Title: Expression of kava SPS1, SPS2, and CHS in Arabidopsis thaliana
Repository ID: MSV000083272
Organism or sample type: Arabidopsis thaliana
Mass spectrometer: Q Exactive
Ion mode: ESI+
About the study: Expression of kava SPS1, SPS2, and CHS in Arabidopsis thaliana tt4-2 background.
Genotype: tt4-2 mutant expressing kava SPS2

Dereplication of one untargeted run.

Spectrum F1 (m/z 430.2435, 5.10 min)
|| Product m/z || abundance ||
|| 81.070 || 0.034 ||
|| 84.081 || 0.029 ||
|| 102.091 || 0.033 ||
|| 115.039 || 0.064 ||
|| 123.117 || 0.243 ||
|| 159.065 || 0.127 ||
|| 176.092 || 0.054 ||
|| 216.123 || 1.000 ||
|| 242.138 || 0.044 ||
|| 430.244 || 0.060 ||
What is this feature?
Composition C21H36NO8+; not identified further. Class: Carboxylic acids and derivatives. Estimated probability 0.99.
Assigned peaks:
  115.039 C5H7O3+
  123.117 C9H15+
  159.065 C7H11O4+
  176.092 C7H14NO4+
  216.123 C10H18NO4+
  242.138 C12H20NO4+ loss of C9H16O4
  430.244 C21H36NO8+ precursor

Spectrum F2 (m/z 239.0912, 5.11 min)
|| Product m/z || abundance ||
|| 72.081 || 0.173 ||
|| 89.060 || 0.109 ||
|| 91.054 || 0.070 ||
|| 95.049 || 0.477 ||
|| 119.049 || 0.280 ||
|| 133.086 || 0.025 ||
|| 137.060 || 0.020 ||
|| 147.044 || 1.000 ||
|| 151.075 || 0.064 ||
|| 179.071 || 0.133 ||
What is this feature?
Composition C12H15O5+; not identified further. Estimated probability 1.00.
Assigned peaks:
  89.060 C4H9O2+ loss of C8H6O3
  91.054 C7H7+ loss of C5H8O5
  95.049 C6H7O+ loss of C6H8O4
  119.049 C8H7O+ loss of C4H8O4
  147.044 C9H7O2+ loss of C3H8O3
  151.075 C9H11O2+ loss of C3H4O3
  179.071 C10H11O3+ loss of C2H4O2

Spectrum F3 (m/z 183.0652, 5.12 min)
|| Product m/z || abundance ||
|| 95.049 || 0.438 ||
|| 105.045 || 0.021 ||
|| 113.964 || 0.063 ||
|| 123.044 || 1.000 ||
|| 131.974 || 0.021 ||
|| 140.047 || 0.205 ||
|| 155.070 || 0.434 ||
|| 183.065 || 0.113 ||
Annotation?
[M+H]+, C9H10O4, COc1cc(C=O)cc(OC)c1O, Syringaldehyde [level 2] A positional isomer or stereoisomer could give the same spectrum. Belongs to Phenols.
Assigned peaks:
  95.049 C6H7O+ loss of C3H4O3
  123.044 C7H7O2+ loss of C2H4O2
  140.047 C7H8O3+•
  155.070 C8H11O3+ loss of CO
  183.065 C9H11O4+ precursor

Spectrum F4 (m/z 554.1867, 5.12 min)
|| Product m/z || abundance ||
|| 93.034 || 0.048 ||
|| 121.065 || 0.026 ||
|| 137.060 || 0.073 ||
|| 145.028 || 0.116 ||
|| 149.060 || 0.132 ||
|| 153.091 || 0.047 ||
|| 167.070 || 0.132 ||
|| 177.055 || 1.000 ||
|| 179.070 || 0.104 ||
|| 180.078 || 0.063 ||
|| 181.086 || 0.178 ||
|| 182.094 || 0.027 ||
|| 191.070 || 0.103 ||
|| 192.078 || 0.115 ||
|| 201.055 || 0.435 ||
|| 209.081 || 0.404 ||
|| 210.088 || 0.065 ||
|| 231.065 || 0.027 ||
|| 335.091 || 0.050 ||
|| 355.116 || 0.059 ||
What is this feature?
Composition C25H32NO13+; not identified further. Estimated probability 1.00.
Assigned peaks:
  93.034 C6H5O+
  137.060 C8H9O2+
  145.028 C9H5O2+
  149.060 C9H9O2+
  153.091 C9H13O2+
  167.070 C9H11O3+
  177.055 C10H9O3+
  179.070 C10H11O3+
  181.086 C10H13O3+
  191.070 C11H11O3+
  192.078 C11H12O3+•
  201.055 C12H9O3+
  209.081 C11H13O4+

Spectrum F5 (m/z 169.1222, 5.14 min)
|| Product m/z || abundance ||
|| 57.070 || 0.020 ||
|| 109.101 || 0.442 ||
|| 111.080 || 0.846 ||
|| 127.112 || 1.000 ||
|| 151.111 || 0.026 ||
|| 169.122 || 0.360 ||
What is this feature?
Composition C10H17O2+; not identified further. Estimated probability 1.00.
Assigned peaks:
  109.101 C8H13+ loss of C2H4O2
  111.080 C7H11O+ loss of C3H6O
  127.112 C8H15O+ loss of C2H2O
  169.122 C10H17O2+ precursor

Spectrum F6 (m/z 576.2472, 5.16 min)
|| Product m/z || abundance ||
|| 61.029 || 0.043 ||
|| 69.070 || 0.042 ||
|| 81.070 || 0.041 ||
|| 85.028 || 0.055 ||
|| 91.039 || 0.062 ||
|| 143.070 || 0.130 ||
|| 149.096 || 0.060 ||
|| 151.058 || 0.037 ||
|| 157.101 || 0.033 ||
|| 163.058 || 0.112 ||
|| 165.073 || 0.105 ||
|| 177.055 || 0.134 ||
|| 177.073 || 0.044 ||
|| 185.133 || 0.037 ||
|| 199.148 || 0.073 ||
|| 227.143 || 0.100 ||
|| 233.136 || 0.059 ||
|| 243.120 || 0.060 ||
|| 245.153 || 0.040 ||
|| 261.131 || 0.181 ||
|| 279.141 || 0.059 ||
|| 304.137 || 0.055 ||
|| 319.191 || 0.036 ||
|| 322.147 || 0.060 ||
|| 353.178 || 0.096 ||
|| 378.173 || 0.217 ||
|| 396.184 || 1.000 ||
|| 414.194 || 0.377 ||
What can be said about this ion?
Composition C26H42NO11S+; not identified further. Estimated probability 0.93.
Assigned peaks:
  61.029 C2H5O2+
  69.070 C5H9+
  81.070 C6H9+
  85.028 C4H5O2+
  91.039 C3H7O3+
  143.070 C7H11O3+
  149.096 C10H13O+
  163.058 C10H11S+
  165.073 C10H13S+
  177.055 C10H9O3+
  177.073 C11H13S+
  199.148 C15H19+
  227.143 C16H19O+
  233.136 C15H21S+
  243.120 C16H19S+
  261.131 C16H21OS+
  279.141 C16H23O2S+
  304.137 C17H22NO2S+
  322.147 C17H24NO3S+
  353.178 C19H29O4S+
  378.173 C20H28NO4S+ loss of C6H14O7
  396.184 C20H30NO5S+ loss of C6H12O6
  414.194 C20H32NO6S+ loss of C6H10O5

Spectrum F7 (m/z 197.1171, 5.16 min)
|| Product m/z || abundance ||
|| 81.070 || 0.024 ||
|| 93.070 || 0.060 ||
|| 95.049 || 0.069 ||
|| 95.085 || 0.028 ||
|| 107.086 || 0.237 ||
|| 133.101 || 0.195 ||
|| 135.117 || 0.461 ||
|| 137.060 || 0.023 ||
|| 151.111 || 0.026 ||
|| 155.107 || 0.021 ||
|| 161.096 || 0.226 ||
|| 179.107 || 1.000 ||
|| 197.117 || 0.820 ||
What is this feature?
[M+H]+, C11H16O3, CC1(C)CC(O)CC2(C)OC(=O)C=C12, Loliolide [level 2]. Compound class: Organoheterocyclic compounds / Benzofurans.
Assigned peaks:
  81.070 C6H9+ loss of C5H8O3
  93.070 C7H9+ loss of C4H8O3
  95.049 C6H7O+ loss of C5H10O2
  95.085 C7H11+ loss of C4H6O3
  107.086 C8H11+ loss of C3H6O3
  133.101 C10H13+ loss of CH2O2 + H2O
  135.117 C10H15+ loss of CH2O3
  137.060 C8H9O2+ loss of C3H8O
  151.111 C10H15O+ loss of CH2O2
  161.096 C11H13O+ loss of 2 H2O
  179.107 C11H15O2+ loss of H2O
  197.117 C11H17O3+ precursor

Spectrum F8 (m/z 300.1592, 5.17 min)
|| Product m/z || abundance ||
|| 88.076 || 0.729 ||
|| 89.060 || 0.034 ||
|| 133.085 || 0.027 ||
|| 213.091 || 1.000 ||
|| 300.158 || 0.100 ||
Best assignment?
C18H22NO3+; most likely C18H21NO3 as [M+H]+. No structure assigned. Estimated probability 0.99.
Assigned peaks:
  88.076 C4H10NO+
  213.091 C14H13O2+ loss of C4H9NO
  300.158 C18H22NO3+ precursor

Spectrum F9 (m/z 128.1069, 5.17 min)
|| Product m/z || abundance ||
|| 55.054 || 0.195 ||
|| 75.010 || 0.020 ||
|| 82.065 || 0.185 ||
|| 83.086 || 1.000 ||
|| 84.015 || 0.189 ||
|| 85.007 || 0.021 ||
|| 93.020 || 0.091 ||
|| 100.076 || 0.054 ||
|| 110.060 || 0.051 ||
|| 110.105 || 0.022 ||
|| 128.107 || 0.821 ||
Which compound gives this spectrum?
Composition C7H14NO+; not identified further. Estimated probability 1.00.
Assigned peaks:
  55.054 C4H7+ loss of C3H7NO
  82.065 C5H8N+ loss of C2H6O
  83.086 C6H11+ loss of CH3NO
  100.076 C5H10NO+ loss of C2H4
  128.107 C7H14NO+ precursor
Structure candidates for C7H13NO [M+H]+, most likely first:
  N-Cyclohexylformamide, O=CNC1CCCCC1 (0.38)
  Cyclohexanecarboxamide, NC(=O)C1CCCCC1 (0.06)
  none of these (0.56)

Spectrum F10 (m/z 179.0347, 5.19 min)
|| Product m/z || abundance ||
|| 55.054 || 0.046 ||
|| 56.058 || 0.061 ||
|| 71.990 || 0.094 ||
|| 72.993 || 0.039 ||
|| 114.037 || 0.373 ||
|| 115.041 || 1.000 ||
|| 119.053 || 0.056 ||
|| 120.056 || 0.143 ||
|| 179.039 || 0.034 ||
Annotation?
Unassigned.

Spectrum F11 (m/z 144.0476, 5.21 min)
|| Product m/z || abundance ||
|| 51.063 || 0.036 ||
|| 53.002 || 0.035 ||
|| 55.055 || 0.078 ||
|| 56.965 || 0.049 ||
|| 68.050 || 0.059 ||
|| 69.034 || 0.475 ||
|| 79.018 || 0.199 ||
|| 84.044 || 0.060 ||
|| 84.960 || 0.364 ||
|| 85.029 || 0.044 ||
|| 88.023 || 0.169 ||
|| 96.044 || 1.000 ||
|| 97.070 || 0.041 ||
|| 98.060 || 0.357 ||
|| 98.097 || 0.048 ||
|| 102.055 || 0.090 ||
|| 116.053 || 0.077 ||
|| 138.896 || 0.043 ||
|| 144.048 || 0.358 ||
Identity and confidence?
Composition C6H10NOS+; not identified further. Estimated probability 1.00.
Assigned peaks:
  55.055 C4H7+ loss of C2H3NOS
  68.050 C4H6N+ loss of C2H4OS
  69.034 C4H5O+ loss of C2H5NS
  79.018 C5H3O+ loss of CH7NS
  84.044 C4H6NO+ loss of C2H4S
  96.044 C5H6NO+ loss of CH4S
  98.060 C5H8NO+ loss of CH2S
  116.053 C5H10NS+ loss of CO
  144.048 C6H10NOS+ precursor

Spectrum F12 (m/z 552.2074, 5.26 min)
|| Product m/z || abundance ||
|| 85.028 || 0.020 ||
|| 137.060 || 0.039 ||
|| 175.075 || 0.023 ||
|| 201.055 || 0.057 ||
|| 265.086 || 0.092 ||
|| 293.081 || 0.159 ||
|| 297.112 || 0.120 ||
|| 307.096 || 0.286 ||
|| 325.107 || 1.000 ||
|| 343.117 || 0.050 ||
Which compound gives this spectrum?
C26H34NO12+; most likely C26H30O12 as [M+NH4]+. No structure assigned. Estimated probability 0.99.
Assigned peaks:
  201.055 C12H9O3+
  265.086 C17H13O3+
  293.081 C18H13O4+
  297.112 C18H17O4+
  325.107 C19H17O5+
  343.117 C19H19O6+
Structure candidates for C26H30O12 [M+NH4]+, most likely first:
  COc1cc(C2Oc3c(OC)cc(C=CC(=O)OC4OC(CO)C(O)C(O)C4O)cc3C2CO)ccc1O (in silico) (0.06)
  Aegineoside, COc1cc(C2Oc3c(OC)cc(C=CC(=O)O)cc3C2CO)ccc1OC1OC(CO)C(O)C(O)C1O (0.04)
  none of these (0.90)

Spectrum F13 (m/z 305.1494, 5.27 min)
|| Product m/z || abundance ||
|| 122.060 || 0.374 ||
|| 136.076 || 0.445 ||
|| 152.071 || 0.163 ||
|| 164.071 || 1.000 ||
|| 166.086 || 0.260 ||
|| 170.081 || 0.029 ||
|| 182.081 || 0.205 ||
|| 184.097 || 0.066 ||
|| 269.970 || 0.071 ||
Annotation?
Composition C16H21N2O4+; not identified further. Class: Pyridines and derivatives. Estimated probability 1.00.
Assigned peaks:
  122.060 C7H8NO+ loss of C9H13NO3
  136.076 C8H10NO+ loss of C8H11NO3
  152.071 C8H10NO2+ loss of C8H11NO2
  164.071 C9H10NO2+ loss of C7H11NO2
  166.086 C9H12NO2+ loss of C7H9NO2
  182.081 C9H12NO3+ loss of C7H9NO
  184.097 C9H14NO3+ loss of C7H7NO

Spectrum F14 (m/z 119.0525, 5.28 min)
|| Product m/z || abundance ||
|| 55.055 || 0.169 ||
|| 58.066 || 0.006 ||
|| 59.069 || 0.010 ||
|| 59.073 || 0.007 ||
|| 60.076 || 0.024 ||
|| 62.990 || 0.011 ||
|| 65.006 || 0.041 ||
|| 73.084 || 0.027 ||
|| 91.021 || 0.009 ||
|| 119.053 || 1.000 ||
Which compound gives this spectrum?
Composition C5H11OS+; not identified further. Estimated probability 1.00.
Assigned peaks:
  55.055 C4H7+ loss of CH4OS
  62.990 CH3OS+ loss of C4H8
  65.006 CH5OS+ loss of C4H6
  91.021 C3H7OS+ loss of C2H4
  119.053 C5H11OS+ precursor
Structure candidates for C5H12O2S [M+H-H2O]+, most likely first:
  1-methylsulfinylbutan-2-ol, CCC(O)CS(C)=O (0.09)
  3-methylsulfinylbutan-2-ol, CC(O)C(C)S(C)=O (0.05)
  4-methylsulfinylbutan-2-ol, CC(O)CCS(C)=O (in silico) (0.03)
  none of these (0.83)

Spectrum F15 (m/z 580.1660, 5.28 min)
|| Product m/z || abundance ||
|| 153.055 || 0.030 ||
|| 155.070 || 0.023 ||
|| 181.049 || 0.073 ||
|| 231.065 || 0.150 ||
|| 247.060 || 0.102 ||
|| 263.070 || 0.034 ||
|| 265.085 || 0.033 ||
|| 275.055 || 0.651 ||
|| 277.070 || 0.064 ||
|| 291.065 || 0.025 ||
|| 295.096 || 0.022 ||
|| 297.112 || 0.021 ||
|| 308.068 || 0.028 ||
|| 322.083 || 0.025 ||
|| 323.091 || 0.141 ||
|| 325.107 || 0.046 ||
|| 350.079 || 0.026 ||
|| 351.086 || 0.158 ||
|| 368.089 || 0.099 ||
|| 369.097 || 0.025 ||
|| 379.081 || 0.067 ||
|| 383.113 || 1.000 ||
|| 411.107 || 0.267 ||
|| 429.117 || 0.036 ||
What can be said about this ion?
Composition C26H30NO14+; not identified further. Estimated probability 0.95.
Assigned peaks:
  181.049 C9H9O4+
  231.065 C13H11O4+
  247.060 C13H11O5+
  275.055 C14H11O6+
  277.070 C14H13O6+
  323.091 C19H15O5+
  325.107 C19H17O5+
  351.086 C20H15O6+
  383.113 C21H19O7+ loss of C5H11NO7
  411.107 C22H19O8+ loss of C4H11NO6

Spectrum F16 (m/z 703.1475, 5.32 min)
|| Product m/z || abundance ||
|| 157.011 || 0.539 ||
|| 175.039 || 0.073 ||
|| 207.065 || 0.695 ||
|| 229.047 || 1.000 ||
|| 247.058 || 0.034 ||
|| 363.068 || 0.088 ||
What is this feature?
Composition C30H32NaO18+; not identified further. Class: Cinnamic acids and derivatives. Estimated probability 1.00.
Assigned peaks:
  157.011 C4H6NaO5+
  175.039 C10H7O3+
  207.065 C11H11O4+
  229.047 C11H10NaO4+
  363.068 C15H16NaO9+
Structure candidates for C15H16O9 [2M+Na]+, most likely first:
  Sinapoyl malate, COc1cc(C=CC(=O)OC(CC(=O)O)C(=O)O)cc(OC)c1O (0.30)
  none of these (0.70)

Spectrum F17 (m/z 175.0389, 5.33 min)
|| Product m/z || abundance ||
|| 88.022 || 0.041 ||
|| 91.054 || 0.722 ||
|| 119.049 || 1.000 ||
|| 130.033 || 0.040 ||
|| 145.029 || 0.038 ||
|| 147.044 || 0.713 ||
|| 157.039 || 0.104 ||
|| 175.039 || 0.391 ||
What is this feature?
Composition C10H7O3+; not identified further. Possibly formed in the source. Estimated probability 1.00.
Assigned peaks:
  91.054 C7H7+ loss of C3O3
  119.049 C8H7O+ loss of C2O2
  147.044 C9H7O2+ loss of CO
  175.039 C10H7O3+ precursor

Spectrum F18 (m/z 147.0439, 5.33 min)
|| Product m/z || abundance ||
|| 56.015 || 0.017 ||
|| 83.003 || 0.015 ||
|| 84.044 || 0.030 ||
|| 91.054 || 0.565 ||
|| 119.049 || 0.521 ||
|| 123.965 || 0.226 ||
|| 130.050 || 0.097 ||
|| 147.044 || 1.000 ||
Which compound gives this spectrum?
Composition C9H7O2+; not identified further. Estimated probability 1.00.
Assigned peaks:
  91.054 C7H7+ loss of C2O2
  119.049 C8H7O+ loss of CO
  147.044 C9H7O2+ precursor

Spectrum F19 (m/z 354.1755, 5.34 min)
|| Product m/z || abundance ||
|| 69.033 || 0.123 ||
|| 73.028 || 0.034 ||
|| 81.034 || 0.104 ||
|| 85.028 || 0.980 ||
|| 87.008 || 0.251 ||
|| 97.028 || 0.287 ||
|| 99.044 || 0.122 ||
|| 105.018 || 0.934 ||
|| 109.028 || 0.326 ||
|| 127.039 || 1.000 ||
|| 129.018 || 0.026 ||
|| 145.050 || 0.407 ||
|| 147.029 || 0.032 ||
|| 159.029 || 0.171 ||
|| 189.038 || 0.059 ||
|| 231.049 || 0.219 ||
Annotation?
C14H28NO9+; most likely C14H24O9 as [M+NH4]+. No structure assigned. Estimated probability 1.00.
Assigned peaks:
  69.033 C4H5O+
  81.034 C5H5O+
  85.028 C4H5O2+
  87.008 C3H3O3+
  97.028 C5H5O2+
  99.044 C5H7O2+
  105.018 C3H5O4+
  109.028 C6H5O2+
  127.039 C6H7O3+
  145.050 C6H9O4+
  159.029 C6H7O5+ loss of C8H21NO4
Structure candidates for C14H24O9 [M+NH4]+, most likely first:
  CC(C)CCOC1OC(COC(=O)CC(=O)O)C(O)C(O)C1O (in silico) (0.07)
  CCCCCOC1OC(COC(=O)CC(=O)O)C(O)C(O)C1O (in silico) (0.05)
  none of these (0.88)

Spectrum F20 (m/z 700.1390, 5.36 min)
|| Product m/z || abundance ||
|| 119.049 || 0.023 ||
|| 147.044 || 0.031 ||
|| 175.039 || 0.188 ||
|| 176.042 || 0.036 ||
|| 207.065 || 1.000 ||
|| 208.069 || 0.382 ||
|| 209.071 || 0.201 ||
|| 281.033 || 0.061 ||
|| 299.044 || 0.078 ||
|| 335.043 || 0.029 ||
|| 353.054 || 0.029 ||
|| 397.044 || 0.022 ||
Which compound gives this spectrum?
No annotation.
